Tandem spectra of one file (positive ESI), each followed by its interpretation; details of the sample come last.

{"Spectrum": 1, "Z": "1+", "SelectedIonMz": 245.1503, "mzs": [70.0673,84.0459,84.0828,86.0990,97.0289,100.0768,112.0763,113.0362,114.0564,116.0719,124.0772,128.9880,130.0889,132.0760,134.0607,135.0935,140.0716,146.9971,152.0750,156.9809,158.0825,174.9920,180.0652,183.1129,186.0836,193.0029,243.1350,245.1502], "intensities": [148,40,74,27,22,93,23,24,157,77,16,29,18,17,16,18,121,18,43,31,73,41,27,18,21,47,35,999], "assignment": ["","C4H6NO+","","","C5H5O2+","C5H10NO+","C6H10NO+","C4H5N2O2+","C5H8NO2+","C5H10NO2+","C7H10NO+","","","","C8H8NO+","C8H11N2+","C7H10NO2+","","","","C7H12NO3+","","","C9H15N2O2+","","","","C11H21N2O4+ (precursor)"]}
Call: Composition C11H21N2O4+; not identified further. Elutes at 22 s.

{"Spectrum": 2, "Z": "1+", "SelectedIonMz": 284.1975, "mzs": [81.0462,82.0497,84.0821,95.0600,107.0610,124.0879,125.0719,126.0726,142.0985,143.0990,177.0987,178.0850,179.0876,203.0797,206.0809,217.0755,223.0216,224.0935,234.9545,244.9375,248.1780,249.0861,249.1716,262.9461,266.1873,267.1883,282.1369,284.1985], "intensities": [694,71,49,186,343,826,863,52,828,86,53,69,55,61,42,46,51,102,87,91,412,43,41,42,999,94,65,159], "assignment": ["C4H5N2+","","C5H10N+","C5H7N2+","C6H7N2+","C6H10N3+","C6H9N2O+","","C6H12N3O+","","","","","","","","","","","","C14H22N3O+","","","","C14H24N3O2+","","","C14H26N3O3+ (precursor)"]}
Call: Likely formula C14H25N3O3 ([M+H]+, ion C14H26N3O3+). Elutes at 48 s.
Chance of each structure for C14H25N3O3 [M+H]+: CCCCCC(O)CC(=O)NC(CO)Cc1cnc[nH]1 (in silico), p=7% | CCC(O)CCCCC(=O)NC(CO)Cc1cnc[nH]1 (in silico), p=3% | O=C(CCCCCCCO)NC(CO)Cc1cnc[nH]1 (in silico), p=3% | other, p=87%

{"Spectrum": 3, "Z": "1+", "SelectedIonMz": 285.1453, "mzs": [123.0921,133.0757,135.0924,148.1008,149.1075,159.0914,161.1076,162.1114,173.1094,175.0881,175.1234,177.1029,185.1062,189.1028,191.1176,195.1132,203.1176,204.1204,207.1140,213.1222,219.1133,221.1289,231.1138,234.9541,244.9373,249.1229,267.1356,285.1469], "intensities": [111,88,83,262,417,86,535,167,102,98,381,247,87,274,182,471,999,101,161,138,124,525,199,107,89,292,313,521], "assignment": ["C7H11N2+","C8H9N2+","C8H11N2+","C9H12N2+•","C9H13N2+","C10H11N2+","C10H13N2+","","C11H13N2+","C10H11N2O+","C11H15N2+","C10H13N2O+","","C11H13N2O+","C11H15N2O+","C10H15N2O2+","C12H15N2O+","","C11H15N2O2+","","C12H15N2O2+","C12H17N2O2+","C13H15N2O2+","","","C13H17N2O3+","C13H19N2O4+","C13H21N2O5+ (precursor)"]}
Call: Likely formula C13H20N2O5 ([M+H]+, ion C13H21N2O5+). Elutes at 78 s.

{"Spectrum": 4, "Z": "1+", "SelectedIonMz": 269.1500, "mzs": [84.9613,147.0919,148.0988,149.1082,159.0925,160.1005,161.1083,163.0894,164.0949,173.1089,175.1232,177.1031,177.1406,179.1211,187.1234,195.1132,197.0127,197.1290,205.1341,206.1385,215.0261,215.1193,223.1446,233.0921,233.1278,251.1402,267.1581,269.1491], "intensities": [68,115,212,575,111,79,356,94,70,67,98,197,92,96,484,161,93,92,999,138,79,77,122,73,336,294,232,362], "assignment": ["","C9H11N2+","C6H14NO3+","C9H13N2+","C10H11N2+","","C10H13N2+","","","C11H13N2+","C11H15N2+","C10H13N2O+","C11H17N2+","","C12H15N2+","C10H15N2O2+","","C10H17N2O2+","C12H17N2O+","","","C13H15N2O+","C12H19N2O2+","","","C13H19N2O3+","","C13H21N2O4+ (precursor)"]}
Call: Likely formula C13H20N2O4 ([M+H]+, ion C13H21N2O4+). Elutes at 146 s.

{"Spectrum": 5, "Z": "1+", "SelectedIonMz": 377.1466, "mzs": [86.0974,105.0344,110.0735,120.0811,136.0773,149.0609,150.0623,159.0943,172.0878,190.1013,198.0659,200.0811,216.0776,217.0842,243.0883,244.0916,245.0966,308.9110,356.8850,359.1333,362.1702,375.1991,377.1457], "intensities": [34,61,34,27,23,187,30,22,144,33,34,35,97,27,999,132,32,24,21,63,21,23,307], "assignment": ["","C7H5O+","","","","C9H9O2+","","","C10H10N3+","","","","C11H10N3O2+","","","","","","","","","","C17H21N4O6+ (precursor)"]}
Call: [M+H]+ of C17H20N4O6: Riboflavin, Cc1cc2nc3c(=O)[nH]c(=O)nc-3n(CC(O)C(O)C(O)CO)c2cc1C. Likely class: Pteridines and derivatives. Elutes at 166 s.
Chance of each structure for C17H20N4O6 [M+H]+: Riboflavin, Cc1cc2nc3c(=O)[nH]c(=O)nc-3n(CC(O)C(O)C(O)CO)c2cc1C, p=90% | other, p=10%

{"Spectrum": 6, "Z": "1+", "SelectedIonMz": 330.2390, "mzs": [72.0831,86.0978,91.0555,105.0341,120.0819,128.1091,138.0521,149.0607,150.0654,160.0506,161.0810,171.1494,173.1294,177.0438,181.0542,185.1657,199.0630,199.1457,208.1053,228.1036,230.0738,231.1702,233.0778,248.9452,255.0475,256.0836,314.1192,328.1675], "intensities": [310,166,46,287,45,55,46,999,89,39,38,316,100,44,38,117,42,76,39,47,40,80,41,42,40,54,53,68], "assignment": ["","C5H12N+","C7H7+","C7H5O+","C8H10N+","","","C9H9O2+","","","","C9H19N2O+","C8H17N2O2+","","","C10H21N2O+","","C10H19N2O2+","","","","C11H23N2O3+","","","","","",""]}
Call: Likely formula C16H31N3O4 ([M+H]+, ion C16H32N3O4+). Elutes at 173 s.
Chance of each structure for C16H31N3O4 [M+H]+: Val-Val-Ile, CCC(C)C(NC(=O)C(NC(=O)C(N)C(C)C)C(C)C)C(=O)O, p=7% | Val-Val-Leu, CC(C)CC(NC(=O)C(NC(=O)C(N)C(C)C)C(C)C)C(=O)O, p=5% | other, p=88%

{"Spectrum": 7, "Z": "1+", "SelectedIonMz": 332.2186, "mzs": [84.0835,86.0981,87.0558,103.0553,105.0340,120.0822,123.0436,128.1087,132.0842,132.1019,139.0384,149.0605,150.0664,152.0746,159.0932,163.0764,166.0633,173.1290,174.1332,195.0327,200.1112,213.0426,229.0760,231.0553,249.0658,258.1143,305.0915,330.1662], "intensities": [72,341,48,42,207,45,44,104,38,52,39,999,87,44,59,73,42,659,85,47,34,72,37,141,133,46,35,34], "assignment": ["","","C3H7N2O+","C8H7+","C7H5O+","C8H10N+","","C7H14NO+","","C6H14NO2+","","C9H9O2+","","","C10H11N2+","C10H11O2+","","C8H17N2O2+","","","","","","","","","",""]}
Call: Likely formula C15H29N3O5 ([M+H]+, ion C15H30N3O5+). Elutes at 179 s.
Chance of each structure for C15H29N3O5 [M+H]+: Ser-Leu-Leu, CC(C)CC(NC(=O)C(CC(C)C)NC(=O)C(N)CO)C(=O)O, p=15% | Ser-Ile-Leu, CCC(C)C(NC(=O)C(N)CO)C(=O)NC(CC(C)C)C(=O)O, p=5% | Ser-Leu-Ile, CCC(C)C(NC(=O)C(CC(C)C)NC(=O)C(N)CO)C(=O)O, p=4% | Ser-Ile-Ile, CCC(C)C(NC(=O)C(NC(=O)C(N)CO)C(C)CC)C(=O)O, p=4% | other, p=72%

{"Spectrum": 8, "Z": "1+", "SelectedIonMz": 182.0819, "mzs": [77.0418,79.0550,80.0516,84.9592,91.0558,95.0478,105.0460,122.0607,123.0660,131.0022,134.9433,136.0773,138.0953,138.9654,140.0721,156.9735,158.9720,159.9734,164.0710,165.0083,174.9859,176.9802,180.1381], "intensities": [78,63,62,64,134,71,110,82,101,59,61,999,50,144,51,85,120,54,91,56,252,245,63], "assignment": ["","C6H7+","","","C7H7+","","","C7H8NO+","","","","C8H10NO+","","","C7H10NO2+","","","","C9H10NO2+","","","",""]}
Call: Likely formula C9H11NO3 ([M+H]+, ion C9H12NO3+). Elutes at 189 s.
Chance of each structure for C9H11NO3 [M+H]+: 3-Hydroxyphenylalanine, NC(Cc1cccc(O)c1)C(=O)O, p=14% | other, p=86%

{"Spectrum": 9, "Z": "1+", "SelectedIonMz": 305.1866, "mzs": [95.0864,108.0819,110.0981,120.0819,121.0891,122.0974,124.0762,138.0921,162.0928,166.0871,167.0945,168.1032,180.1028,181.1059,217.1723,232.1335,245.1301,245.1660,246.1678,305.1869], "intensities": [105,158,27,94,93,25,203,212,74,159,60,27,999,109,23,27,89,167,24,23], "assignment": ["C7H11+","C7H10N+","","C8H10N+","","","C7H10NO+","C8H12NO+","C10H12NO+","C9H12NO2+","","","C10H14NO2+","","","","C14H17N2O2+","C15H21N2O+","","C17H25N2O3+ (precursor)"]}
Call: Composition C17H25N2O3+; not identified further. Elutes at 220 s.

{"Spectrum": 10, "Z": "1+", "SelectedIonMz": 475.2916, "mzs": [70.0669,72.0826,120.0817,121.0845,124.0757,180.1025,219.1497,229.1556,230.1586,233.0802,247.1461,263.1263,265.1405,267.1559,290.0985,307.1303,376.2189,460.3057], "intensities": [112,23,298,24,40,58,150,999,139,81,38,79,34,63,24,23,29,68], "assignment": ["","","C8H10N+","","","C10H14NO2+","C13H19N2O+","C11H21N2O3+","","","","","","","","","",""]}
Call: Likely formula C25H38N4O5 ([M+H]+, ion C25H39N4O5+). Elutes at 221 s.
Chance of each structure for C25H38N4O5 [M+H]+: CCC(C)C(NC(=O)C1CCCN1C(=O)C(Cc1ccccc1)NC(=O)C(N)C(C)C)C(=O)O (in silico), p=12% | CC(C)CC(NC(=O)C1CCCN1C(=O)C(Cc1ccccc1)NC(=O)C(N)C(C)C)C(=O)O (in silico), p=5% | other, p=83%

{"Spectrum": 11, "Z": "1+", "SelectedIonMz": 528.2993, "mzs": [128.0709,156.1026,161.1337,162.1367,165.0917,180.1031,181.0500,255.2115,256.2141,273.2216,353.1785,354.1811,355.1786,394.3089,412.3214,413.3249,414.3282,430.3318,431.3351,448.3402,463.2522,464.2554,508.2728,510.2888,511.2923,512.2892,528.2990], "intensities": [25,108,195,26,21,37,24,181,40,50,479,112,22,22,751,235,26,334,99,27,65,20,38,999,348,79,388], "assignment": ["","C8H14NO2+","C12H17+","","","","","C19H27+","","C19H29O+","C19H29O4S+","","","","","","","C27H44NO3+","","","C26H39O5S+","","","C27H44NO6S+","","","C27H46NO7S+ (precursor)"]}
Call: Likely formula C27H45NO7S ([M+H]+, ion C27H46NO7S+). Likely class: Steroids and steroid derivatives. Elutes at 225 s.

{"Spectrum": 12, "Z": "1+", "SelectedIonMz": 468.2500, "mzs": [110.0724,156.0779,180.1025,271.1429,285.1594,286.1617,343.1663,344.1737,345.1766,346.1829,447.1003,468.2522], "intensities": [88,173,40,28,115,20,175,999,284,38,31,113], "assignment": ["C5H8N3+","C6H10N3O2+","C10H14NO2+","","C17H21N2O2+","","C19H23N2O4+","C19H24N2O4+•","","","","C26H34N3O5+ (precursor)"]}
Call: Composition C26H34N3O5+; not identified further. Possibly formed in the source. Elutes at 230 s.

{"Spectrum": 13, "Z": "1+", "SelectedIonMz": 392.2435, "mzs": [93.0710,117.0715,131.0869,135.1186,137.0600,145.0653,159.1167,161.0604,163.0763,164.0778,173.0609,177.1275,180.1030,195.1389,213.1493,271.0975,281.0812,313.1076,331.1904,333.0631,333.1120,355.1170,357.2080,359.0941,374.2324,375.2188,385.0474,392.2440], "intensities": [68,62,66,96,74,213,62,70,575,119,84,72,343,275,192,81,66,280,58,86,64,90,91,74,168,259,110,999], "assignment": ["C7H9+","C9H9+","C10H11+","C10H15+","C8H9O2+","C10H9O+","C12H15+","C10H9O2+","C10H11O2+","","C11H9O2+","C12H17O+","C10H14NO2+","C12H19O2+","C12H21O3+","","","","C20H27O4+","","","","C22H29O4+","","C22H32NO4+","C22H31O5+","","C22H34NO5+ (precursor)"]}
Call: Composition C22H34NO5+; not identified further. Elutes at 231 s.

{"Spectrum": 14, "Z": "1+", "SelectedIonMz": 609.3281, "mzs": [166.0868,299.1398,301.1552,331.1662,343.1652,344.1732,345.1757,358.1541,359.1612,360.1658,361.1702,394.2147,438.2029,456.2483,464.2163,465.2271,466.2343,467.2393,468.2479,469.2519,482.2296,484.2454,485.2506,486.2553,591.3179,592.3211,593.3223,609.3280], "intensities": [27,58,33,55,116,114,37,52,719,235,30,41,36,47,40,28,999,613,462,110,45,72,130,44,343,129,23,43], "assignment": ["","C17H19N2O3+","","C18H23N2O4+","","C16H26NO7+","","","C19H23N2O5+","","","C23H28N3O3+","","C25H34N3O5+","","","C26H32N3O5+","","","","C26H32N3O6+","C26H34N3O6+","","","C33H43N4O6+","","","C33H45N4O7+ (precursor)"]}
Call: Likely formula C33H44N4O7 ([M+H]+, ion C33H45N4O7+). Likely class: Tetrapyrroles and derivatives. Elutes at 233 s.

{"Spectrum": 15, "Z": "1+", "SelectedIonMz": 430.3323, "mzs": [95.0866,100.0756,107.0859,121.1014,124.0766,126.0935,128.0721,129.0739,131.0888,145.1019,156.1017,159.1195,161.1348,168.1017,180.1020,193.1230,246.0742,255.2100,273.2207,274.2315,302.1449,325.1519,326.1585,343.1650,401.1388,412.3213,428.3213,430.3322], "intensities": [10,13,14,9,14,17,149,22,9,10,34,11,33,12,26,24,10,27,29,13,9,9,13,15,17,12,9,999], "assignment": ["C7H11+","C5H10NO+","C8H11+","C9H13+","C7H10NO+","","C6H10NO2+","","","C11H13+","C8H14NO2+","","","C9H14NO2+","C10H14NO2+","C12H17O2+","","C19H27+","C19H29O+","","","","","","","C27H42NO2+","","C27H44NO3+ (precursor)"]}
Call: Composition C27H44NO3+; not identified further. Elutes at 248 s.

{"Spectrum": 16, "Z": "1+", "SelectedIonMz": 570.3099, "mzs": [121.0657,161.0969,161.1333,165.0917,255.2116,273.2218,353.1791,354.1825,365.2840,394.3110,395.3138,412.3217,413.3246,430.3318,431.3349,454.3309,463.2516,464.2548,472.3423,473.3463,490.3534,492.2785,493.2807,510.2891,511.2921,512.2898,552.2980,570.3097], "intensities": [71,67,168,79,252,70,505,114,116,270,89,904,268,339,97,136,293,87,213,77,75,253,69,999,321,85,122,744], "assignment": ["C8H9O+","C11H13O+","C12H17+","C10H13O2+","C19H27+","C19H29O+","C19H29O4S+","","C26H37O+","C27H40NO+","","C27H42NO2+","","C27H44NO3+","","C26H46O6+•","C26H39O5S+","","C29H46NO4+","","C29H48NO5+","C27H42NO5S+","","C27H44NO6S+","","","C29H46NO7S+","C29H48NO8S+ (precursor)"]}
Call: Likely formula C29H47NO8S ([M+H]+, ion C29H48NO8S+). Likely class: Steroids and steroid derivatives. Elutes at 252 s.

{"Spectrum": 17, "Z": "1+", "SelectedIonMz": 317.1506, "mzs": [95.0878,105.0347,106.0366,134.0586,149.0607,150.0639,155.1441,180.1027,188.1086,201.1063,201.1397,212.1102,212.2028,213.2046,214.1134,215.1190,227.1202,229.1351,230.1361,240.0938,242.1032,255.1519,257.1283,258.1297,261.1573,271.1450,289.1556,301.1540], "intensities": [22,334,29,28,999,78,32,26,23,27,29,23,197,40,27,27,23,413,39,23,21,48,257,37,20,110,101,22], "assignment": ["","C7H5O+","","","C9H9O2+","","","","","","","","","","","","","C14H17N2O+","","","","C16H19N2O+","C15H17N2O2+","","","C16H19N2O2+","C16H21N2O3+",""]}
Call: Formula only (level 4): C17H20N2O4, [M+H]+. Elutes at 270 s.

{"Spectrum": 18, "Z": "1+", "SelectedIonMz": 448.3423, "mzs": [109.1011,110.0719,147.1187,156.0781,156.1026,159.1184,161.1334,162.1349,180.1013,215.0278,255.2126,256.2180,272.2074,273.2220,274.2267,335.1855,383.2924,404.2942,406.3059,412.3182,413.3086,428.3170,430.3317,431.3358,445.3140,446.2163,446.2981,448.3460], "intensities": [53,67,81,64,121,78,154,70,89,52,228,56,115,576,110,74,74,80,97,55,54,154,999,362,52,50,85,240], "assignment": ["C8H13+","","C11H15+","","C8H14NO2+","C12H15+","C12H17+","","","","C19H27+","","","C19H29O+","","","","","","","C27H41O3+","","C27H44NO3+","","","","","C27H46NO4+ (precursor)"]}
Call: Composition C27H46NO4+; not identified further. Likely class: Steroids and steroid derivatives. Elutes at 273 s.

{"Spectrum": 19, "Z": "1+", "SelectedIonMz": 589.3016, "mzs": [180.1021,297.1232,299.1403,300.1414,301.1563,303.1739,337.1052,343.1667,344.1735,345.1768,346.1921,348.2097,390.1812,392.1951,404.1932,406.2104,419.2215,421.2398,462.2035,463.2110,464.2192,465.2234,466.2335,467.2337,468.2448,469.2519,587.2837,589.3021], "intensities": [284,167,196,63,76,80,113,365,298,62,78,51,52,74,52,77,55,105,238,295,999,463,799,197,82,52,177,364], "assignment": ["C10H14NO2+","C17H17N2O3+","C17H19N2O3+","","C17H21N2O3+","","C18H15N3O4+•","C19H23N2O4+","","","C22H24N3O+","C22H26N3O+","C23H24N3O3+","","","","","","C26H28N3O5+","C28H31O6+","C26H30N3O5+","","C26H32N3O5+","","","C30H33N2O3+","","C33H41N4O6+ (precursor)"]}
Call: Likely formula C33H40N4O6 ([M+H]+, ion C33H41N4O6+). Likely class: Tetrapyrroles and derivatives. Elutes at 281 s.
Chance of each structure for C33H40N4O6 [M+H]+: C=CC1=C(C)C(CC2=NC(=Cc3[nH]c(CC4NC(=O)C(C)=C4CC)c(C)c3CCC(=O)O)C(CCC(=O)O)=C2C)NC1=O, p=30% | other, p=70%

{"Spectrum": 20, "Z": "1+", "SelectedIonMz": 303.1712, "mzs": [108.0820,120.0817,124.0762,148.0766,166.0874,180.1029,198.1299,201.1029,201.1420,202.1231,213.1024,214.1118,215.1186,215.1552,219.0928,226.1243,227.1196,228.1267,229.1342,230.1408,231.1452,237.1010,243.1499,244.1543,274.1340,285.1619,288.1476,303.1720], "intensities": [29,35,87,156,108,72,27,24,25,38,43,52,137,62,24,51,32,99,96,97,41,49,999,141,38,37,39,248], "assignment": ["","","C7H10NO+","C9H10NO+","C9H12NO2+","C10H14NO2+","","","","","C13H13N2O+","","C13H15N2O+","C14H19N2+","","C15H16NO+","","","C14H17N2O+","","","","C15H19N2O+","","","","","C17H23N2O3+ (precursor)"]}
Call: Composition C17H23N2O3+; not identified further. Likely class: Tetrapyrroles and derivatives. Elutes at 284 s.

{"Spectrum": 21, "Z": "1+", "SelectedIonMz": 466.3170, "mzs": [133.1021,145.1019,147.1172,157.1014,158.0822,159.1185,161.1337,185.1333,197.1345,199.1489,209.1336,211.1483,213.1640,223.1491,225.1644,227.1452,227.1794,229.1592,241.1960,243.1743,295.2432,319.2419,320.2465,337.2534,338.2566,412.2851,413.2888,430.2947], "intensities": [58,75,60,67,250,128,81,102,62,195,233,112,274,58,76,262,166,75,110,72,58,338,126,774,214,999,340,77], "assignment": ["C10H13+","C11H13+","C11H15+","C12H13+","C7H12NO3+","C12H15+","C12H17+","C14H17+","C15H17+","C15H19+","C16H17+","C16H19+","C16H21+","C17H19+","C17H21+","C16H19O+","C17H23+","C16H21O+","C18H25+","C17H23O+","","C24H31+","","C24H33O+","","C26H38NO3+","",""]}
Call: Level 3: C26H43NO6 | [M+H]+ | glycocholic acid or isomer | CC(CCC(=O)NCC(=O)O)C1CCC2C3C(O)CC4CC(O)CCC4(C)C3CC(O)C12C The isomer glycohyocholic acid (CC(CCC(=O)NCC(=O)O)C1CCC2C3C(O)C(O)C4CC(O)CCC4(C)C3CCC12C) fits about as well. Belongs to Steroids and steroid derivatives. Elutes at 285 s.

{"Spectrum": 22, "Z": "1+", "SelectedIonMz": 430.3327, "mzs": [97.1012,107.0861,125.0967,135.0818,140.1072,147.1172,159.1171,161.1330,162.1361,171.1020,173.1312,189.1129,227.1287,227.1848,245.1387,255.2115,271.2109,273.2221,274.2271,397.2183,399.1614,412.3210,413.3213,415.2255,427.2658,428.2628,428.3141,430.3319], "intensities": [189,171,435,104,430,117,93,444,76,278,75,244,701,79,283,356,83,999,182,94,77,341,91,131,123,85,127,122], "assignment": ["C7H13+","C8H11+","C8H13O+","C9H11O+","C8H14NO+","C11H15+","C12H15+","C12H17+","","C9H15O3+","","","","","","C19H27+","","C19H29O+","","","","C27H42NO2+","","","","","","C27H44NO3+ (precursor)"]}
Call: Composition C27H44NO3+; not identified further. Elutes at 289 s.

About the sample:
Source: Homo sapiens
Acquired on: impact
Study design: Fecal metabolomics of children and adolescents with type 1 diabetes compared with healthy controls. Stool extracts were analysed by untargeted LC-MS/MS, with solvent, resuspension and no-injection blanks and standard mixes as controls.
This injection: extract: methanol-water (1:1); clinical group: type 1 diabetes; material: feces; method: C18 reverse phase, positive ESI, Bruker Maxis Impact
Project: SEED Grants - - Fecal
Accession: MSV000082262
